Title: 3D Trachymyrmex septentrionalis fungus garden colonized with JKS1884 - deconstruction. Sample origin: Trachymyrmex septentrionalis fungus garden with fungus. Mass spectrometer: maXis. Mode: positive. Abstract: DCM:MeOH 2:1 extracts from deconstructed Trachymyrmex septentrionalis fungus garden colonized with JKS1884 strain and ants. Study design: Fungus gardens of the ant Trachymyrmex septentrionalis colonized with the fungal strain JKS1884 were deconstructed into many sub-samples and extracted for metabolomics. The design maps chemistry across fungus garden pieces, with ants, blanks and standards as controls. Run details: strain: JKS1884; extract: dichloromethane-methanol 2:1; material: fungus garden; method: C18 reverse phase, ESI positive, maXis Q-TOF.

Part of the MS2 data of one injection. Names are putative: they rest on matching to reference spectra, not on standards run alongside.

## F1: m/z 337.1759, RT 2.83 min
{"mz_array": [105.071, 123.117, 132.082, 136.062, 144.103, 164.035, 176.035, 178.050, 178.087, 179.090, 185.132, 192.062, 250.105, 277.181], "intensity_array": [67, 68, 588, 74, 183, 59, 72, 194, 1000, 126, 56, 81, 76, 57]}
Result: Ion C17H25N2O5+, likely [M+H]+ of C17H24N2O5; structure open. Class: Carboxylic acids and derivatives.
Structure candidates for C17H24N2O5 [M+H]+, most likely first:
- CC(C)CC(NC(=O)C(Cc1ccccc1)NCC(=O)O)C(=O)O (0.49)
- CC(C)CC(NC(=O)CNC(Cc1ccccc1)C(=O)O)C(=O)O (in silico) (0.05)
- other (0.46)
Assigned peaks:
- m/z 105.071 C8H9+
- m/z 123.117 C9H15+
- m/z 132.082 C9H10N+
- m/z 164.035 C8H6NO3+
- m/z 176.035 C9H6NO3+
- m/z 178.050 C9H8NO3+
- m/z 178.087 C10H12NO2+
- m/z 185.132 C14H17+

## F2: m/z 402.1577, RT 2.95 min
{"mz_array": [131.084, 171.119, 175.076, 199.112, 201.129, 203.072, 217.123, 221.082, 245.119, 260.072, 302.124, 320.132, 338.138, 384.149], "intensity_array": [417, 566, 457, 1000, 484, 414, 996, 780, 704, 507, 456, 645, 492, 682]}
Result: Ion C18H28NO7S+, likely [M+H]+ of C18H27NO7S; structure open.
Assigned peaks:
- m/z 175.076 C11H11O2+
- m/z 199.112 C14H15O+
- m/z 203.072 C12H11O3+
- m/z 217.123 C14H17O2+
- m/z 221.082 C12H13O4+
- m/z 245.119 C15H17O3+
- m/z 260.072 C11H16O5S+•
- m/z 302.124 C13H20NO7+
- m/z 320.132 C17H22NO3S+
- m/z 384.149 C18H26NO6S+

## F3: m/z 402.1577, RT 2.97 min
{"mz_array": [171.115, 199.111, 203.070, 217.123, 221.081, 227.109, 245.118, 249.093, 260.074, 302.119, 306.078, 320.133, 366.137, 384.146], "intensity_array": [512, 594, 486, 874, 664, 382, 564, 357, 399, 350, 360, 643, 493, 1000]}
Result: Ion C18H28NO7S+, likely [M+H]+ of C18H27NO7S; structure open.
Assigned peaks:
- m/z 199.111 C14H15O+
- m/z 203.070 C12H11O3+
- m/z 217.123 C14H17O2+
- m/z 221.081 C12H13O4+
- m/z 227.109 C12H19O2S+
- m/z 245.118 C15H17O3+
- m/z 302.119 C14H22O5S+•
- m/z 306.078 C12H18O7S+•
- m/z 320.133 C17H22NO3S+
- m/z 366.137 C18H24NO5S+
- m/z 384.146 C18H26NO6S+

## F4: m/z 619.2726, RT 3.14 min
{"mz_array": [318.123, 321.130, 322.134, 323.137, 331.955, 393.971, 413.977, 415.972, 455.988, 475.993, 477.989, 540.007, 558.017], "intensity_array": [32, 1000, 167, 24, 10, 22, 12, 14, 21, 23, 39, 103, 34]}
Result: The ion is C30H44NaO12+.
Assigned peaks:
- m/z 321.130 C15H22NaO6+

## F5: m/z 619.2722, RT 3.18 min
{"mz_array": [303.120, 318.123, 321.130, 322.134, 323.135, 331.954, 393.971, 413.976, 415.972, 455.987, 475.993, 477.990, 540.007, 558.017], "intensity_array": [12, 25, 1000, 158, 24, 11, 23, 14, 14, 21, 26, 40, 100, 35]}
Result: The ion is C30H44NaO12+.
Assigned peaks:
- m/z 321.130 C15H22NaO6+

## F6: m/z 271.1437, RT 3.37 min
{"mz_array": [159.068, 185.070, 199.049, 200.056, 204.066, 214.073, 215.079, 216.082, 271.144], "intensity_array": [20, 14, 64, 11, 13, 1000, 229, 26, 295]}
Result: Quinolactacin A, C16H18N2O2, [M+H]+, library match (level 2). SMILES CCC(C)C1NC(=O)c2c1n(C)c1ccccc1c2=O. Compound class: Organoheterocyclic compounds / Quinolines and derivatives.
Assigned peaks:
- m/z 185.070 C11H9N2O+
- m/z 214.073 C12H10N2O2+•
- m/z 271.144 precursor

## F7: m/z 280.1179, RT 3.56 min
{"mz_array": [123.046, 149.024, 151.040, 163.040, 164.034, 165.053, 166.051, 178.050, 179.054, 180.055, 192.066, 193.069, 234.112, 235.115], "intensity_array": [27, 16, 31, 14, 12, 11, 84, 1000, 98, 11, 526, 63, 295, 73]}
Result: The ion is C14H18NO5+. Class: Carboxylic acids and derivatives.
Assigned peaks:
- m/z 166.051 C8H8NO3+
- m/z 178.050 C9H8NO3+
- m/z 192.066 C10H10NO3+
- m/z 234.112 C13H16NO3+

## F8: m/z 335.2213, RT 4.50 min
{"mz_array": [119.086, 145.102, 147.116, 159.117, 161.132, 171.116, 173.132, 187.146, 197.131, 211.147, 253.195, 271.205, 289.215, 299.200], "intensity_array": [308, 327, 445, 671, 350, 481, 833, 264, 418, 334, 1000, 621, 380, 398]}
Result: The ion is C20H31O4+. Another ion of the same compound would help confirm this.
Assigned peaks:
- m/z 119.086 C9H11+
- m/z 145.102 C11H13+
- m/z 147.116 C11H15+
- m/z 159.117 C12H15+
- m/z 171.116 C13H15+
- m/z 253.195 C19H25+
- m/z 289.215 C19H29O2+
- m/z 299.200 C20H27O2+

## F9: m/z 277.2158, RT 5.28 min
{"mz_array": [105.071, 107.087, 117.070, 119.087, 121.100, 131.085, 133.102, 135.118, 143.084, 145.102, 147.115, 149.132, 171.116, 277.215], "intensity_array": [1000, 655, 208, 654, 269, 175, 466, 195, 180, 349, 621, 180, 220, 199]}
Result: The ion is C18H29O2+.
Assigned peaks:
- m/z 105.071 C8H9+
- m/z 107.087 C8H11+
- m/z 117.070 C9H9+
- m/z 131.085 C10H11+
- m/z 133.102 C10H13+
- m/z 135.118 C10H15+
- m/z 145.102 C11H13+
- m/z 149.132 C11H17+
- m/z 277.215 precursor

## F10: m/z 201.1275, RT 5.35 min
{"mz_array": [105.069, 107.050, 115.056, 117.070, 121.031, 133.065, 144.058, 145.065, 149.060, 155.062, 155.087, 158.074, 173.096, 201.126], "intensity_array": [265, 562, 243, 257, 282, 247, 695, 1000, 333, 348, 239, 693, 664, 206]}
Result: The ion is C14H17O+.
Assigned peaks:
- m/z 107.050 C7H7O+
- m/z 117.070 C9H9+
- m/z 133.065 C9H9O+
- m/z 144.058 C10H8O+•
- m/z 145.065 C10H9O+
- m/z 158.074 C11H10O+•
- m/z 173.096 C12H13O+
- m/z 201.126 precursor

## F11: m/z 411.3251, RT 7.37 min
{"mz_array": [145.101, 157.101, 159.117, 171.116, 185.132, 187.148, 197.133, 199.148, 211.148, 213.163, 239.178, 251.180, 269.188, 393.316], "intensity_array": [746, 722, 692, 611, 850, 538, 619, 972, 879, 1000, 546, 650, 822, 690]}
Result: The ion is C28H43O2+. Class: Steroids and steroid derivatives.
Assigned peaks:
- m/z 145.101 C11H13+
- m/z 157.101 C12H13+
- m/z 159.117 C12H15+
- m/z 185.132 C14H17+
- m/z 187.148 C14H19+
- m/z 197.133 C15H17+
- m/z 199.148 C15H19+
- m/z 211.148 C16H19+
- m/z 213.163 C16H21+
- m/z 251.180 C19H23+
- m/z 393.316 C28H41O+

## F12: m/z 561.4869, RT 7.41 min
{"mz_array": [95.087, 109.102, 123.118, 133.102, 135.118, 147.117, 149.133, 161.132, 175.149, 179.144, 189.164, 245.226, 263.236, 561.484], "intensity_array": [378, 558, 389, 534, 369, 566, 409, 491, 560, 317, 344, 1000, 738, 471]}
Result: The ion is C36H65O4+. Class: Fatty Acyls.
Assigned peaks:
- m/z 109.102 C8H13+
- m/z 133.102 C10H13+
- m/z 135.118 C10H15+
- m/z 147.117 C11H15+
- m/z 149.133 C11H17+
- m/z 161.132 C12H17+
- m/z 175.149 C13H19+
- m/z 179.144 C12H19O+
- m/z 189.164 C14H21+
- m/z 245.226 C18H29+
- m/z 263.236 C18H31O+
- m/z 561.484 precursor

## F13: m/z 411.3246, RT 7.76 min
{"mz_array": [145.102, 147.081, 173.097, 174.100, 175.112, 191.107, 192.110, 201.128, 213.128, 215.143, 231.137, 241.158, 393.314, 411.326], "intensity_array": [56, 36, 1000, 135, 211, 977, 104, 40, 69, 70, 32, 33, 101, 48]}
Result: The ion is C28H43O2+. Class: Steroids and steroid derivatives.
Assigned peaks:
- m/z 145.102 C11H13+
- m/z 173.097 C12H13O+
- m/z 175.112 C12H15O+
- m/z 191.107 C12H15O2+
- m/z 201.128 C14H17O+
- m/z 213.128 C15H17O+
- m/z 215.143 C15H19O+
- m/z 393.314 C28H41O+
- m/z 411.326 precursor

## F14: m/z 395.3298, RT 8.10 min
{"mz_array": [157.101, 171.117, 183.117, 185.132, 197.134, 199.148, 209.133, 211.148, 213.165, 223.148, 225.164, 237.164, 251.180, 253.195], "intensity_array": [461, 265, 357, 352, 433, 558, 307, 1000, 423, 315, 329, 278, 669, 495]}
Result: The ion is C28H43O+. Class: Steroids and steroid derivatives.
Assigned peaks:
- m/z 157.101 C12H13+
- m/z 171.117 C13H15+
- m/z 183.117 C14H15+
- m/z 185.132 C14H17+
- m/z 197.134 C15H17+
- m/z 199.148 C15H19+
- m/z 209.133 C16H17+
- m/z 211.148 C16H19+
- m/z 213.165 C16H21+
- m/z 223.148 C17H19+
- m/z 225.164 C17H21+
- m/z 237.164 C18H21+
- m/z 251.180 C19H23+
- m/z 253.195 C19H25+

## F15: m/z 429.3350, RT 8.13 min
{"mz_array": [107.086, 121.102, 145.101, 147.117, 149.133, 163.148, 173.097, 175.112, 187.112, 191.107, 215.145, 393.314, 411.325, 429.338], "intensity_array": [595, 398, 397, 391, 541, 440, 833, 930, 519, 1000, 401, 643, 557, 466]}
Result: Ion C28H45O3+, likely [M+H]+ of C28H44O3; structure open. Class: Steroids and steroid derivatives.
Structure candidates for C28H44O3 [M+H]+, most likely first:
- Ergosterol peroxide, CC(C)C(C)C=CC(C)C1CCC2C1(C)CCC1C23C=CC2(CC(O)CCC12C)OO3 (0.30)
- CC(C)CC=CC(C)C1CCC2C1(C)CCC1C23C=CC2(CC(C)(O)CCC12C)OO3 (0.09)
- CC(C)C(C)C=CC(C)C1CCC2(C)C1CCC1C3(C)CCC(O)CC34C=CC12OO4 (0.04)
- other (0.57)
Assigned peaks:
- m/z 107.086 C8H11+
- m/z 121.102 C9H13+
- m/z 145.101 C11H13+
- m/z 147.117 C11H15+
- m/z 149.133 C11H17+
- m/z 163.148 C12H19+
- m/z 173.097 C12H13O+
- m/z 175.112 C12H15O+
- m/z 187.112 C13H15O+
- m/z 191.107 C12H15O2+
- m/z 215.145 C15H19O+
- m/z 393.314 C28H41O+
- m/z 411.325 C28H43O2+
- m/z 429.338 precursor

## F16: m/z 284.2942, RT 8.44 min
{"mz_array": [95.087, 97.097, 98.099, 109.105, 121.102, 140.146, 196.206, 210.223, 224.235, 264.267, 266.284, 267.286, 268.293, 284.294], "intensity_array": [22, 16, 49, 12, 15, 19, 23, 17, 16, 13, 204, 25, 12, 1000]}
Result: Ion C18H38NO+, likely [M+H]+ of C18H37NO; structure open.
Structure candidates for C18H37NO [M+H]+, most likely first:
- N-octadecylidenehydroxylamine, CCCCCCCCCCCCCCCCCC=NO (0.32)
- N-octadecan-2-ylidenehydroxylamine, CCCCCCCCCCCCCCCCC(C)=NO (0.13)
- other (0.55)
Assigned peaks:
- m/z 121.102 C9H13+
- m/z 196.206 C13H26N+
- m/z 210.223 C14H28N+
- m/z 266.284 C18H36N+
- m/z 284.294 precursor

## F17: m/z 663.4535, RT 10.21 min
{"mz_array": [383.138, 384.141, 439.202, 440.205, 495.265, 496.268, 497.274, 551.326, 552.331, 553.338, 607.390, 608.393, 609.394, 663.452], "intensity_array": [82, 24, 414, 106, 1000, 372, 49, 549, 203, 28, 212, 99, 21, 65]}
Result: C42H63O4P, seen as [M+H]+. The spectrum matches Tris(2,4-di-tert-butylphenyl)phosphate, CC(C)(C)c1ccc(OP(=O)(Oc2ccc(C(C)(C)C)cc2C(C)(C)C)Oc2ccc(C(C)(C)C)cc2C(C)(C)C)c(C(C)(C)C)c1 (MSI level 2). Class: Organic phosphoric acids and derivatives.
Assigned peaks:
- m/z 439.202 C26H32O4P+
- m/z 495.265 C30H40O4P+
- m/z 551.326 C34H48O4P+
- m/z 607.390 C38H56O4P+
- m/z 663.452 precursor

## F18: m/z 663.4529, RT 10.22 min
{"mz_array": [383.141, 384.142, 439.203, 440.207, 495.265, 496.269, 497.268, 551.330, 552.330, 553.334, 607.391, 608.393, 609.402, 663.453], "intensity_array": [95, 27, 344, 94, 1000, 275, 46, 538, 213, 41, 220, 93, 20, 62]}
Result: Level 2: Tris(2,4-di-tert-butylphenyl)phosphate | C42H63O4P | [M+H]+ | c1c(C(C)(C)C)ccc(OP(=O)(Oc2ccc(C(C)(C)C)cc2C(C)(C)C)Oc2ccc(C(C)(C)C)cc2C(C)(C)C)c1C(C)(C)C. (Organic phosphoric acids and derivatives).
Assigned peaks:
- m/z 383.141 C22H24O4P+
- m/z 439.203 C26H32O4P+
- m/z 495.265 C30H40O4P+
- m/z 551.330 C34H48O4P+
- m/z 607.391 C38H56O4P+
- m/z 663.453 precursor

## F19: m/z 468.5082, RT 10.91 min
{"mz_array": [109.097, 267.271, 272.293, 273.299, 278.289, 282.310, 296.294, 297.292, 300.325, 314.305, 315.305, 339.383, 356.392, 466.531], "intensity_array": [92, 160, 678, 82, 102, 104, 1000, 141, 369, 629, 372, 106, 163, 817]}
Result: Not annotated.

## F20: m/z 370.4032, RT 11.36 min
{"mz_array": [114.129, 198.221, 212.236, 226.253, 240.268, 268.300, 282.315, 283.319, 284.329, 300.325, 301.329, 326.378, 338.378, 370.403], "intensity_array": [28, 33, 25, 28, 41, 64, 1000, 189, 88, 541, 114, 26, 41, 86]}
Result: The ion is C24H52NO+. Class: Organonitrogen compounds.
Assigned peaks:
- m/z 240.268 C16H34N+
- m/z 268.300 C18H38N+
- m/z 282.315 C19H40N+
- m/z 300.325 C19H42NO+
- m/z 338.378 C23H48N+
- m/z 370.403 precursor

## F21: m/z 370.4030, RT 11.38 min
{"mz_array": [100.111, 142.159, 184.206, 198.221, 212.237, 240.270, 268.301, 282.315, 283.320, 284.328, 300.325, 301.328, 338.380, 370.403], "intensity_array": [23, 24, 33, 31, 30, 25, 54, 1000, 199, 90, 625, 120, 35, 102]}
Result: The ion is C24H52NO+. Class: Organonitrogen compounds.
Assigned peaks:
- m/z 268.301 C18H38N+
- m/z 282.315 C19H40N+
- m/z 300.325 C19H42NO+
- m/z 370.403 precursor

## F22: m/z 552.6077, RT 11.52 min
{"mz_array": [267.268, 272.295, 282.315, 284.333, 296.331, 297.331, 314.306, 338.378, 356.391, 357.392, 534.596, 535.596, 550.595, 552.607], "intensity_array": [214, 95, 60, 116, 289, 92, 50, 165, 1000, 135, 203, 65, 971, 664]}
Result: Best ion formula, uncertain: C37H78NO+.
Assigned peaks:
- m/z 267.268 C18H35O+
- m/z 272.295 C17H38NO+
- m/z 282.315 C19H40N+
- m/z 284.333 C19H42N+
- m/z 296.331 C20H42N+
- m/z 338.378 C23H48N+
- m/z 356.391 C23H50NO+
- m/z 534.596 C37H76N+
- m/z 552.607 precursor
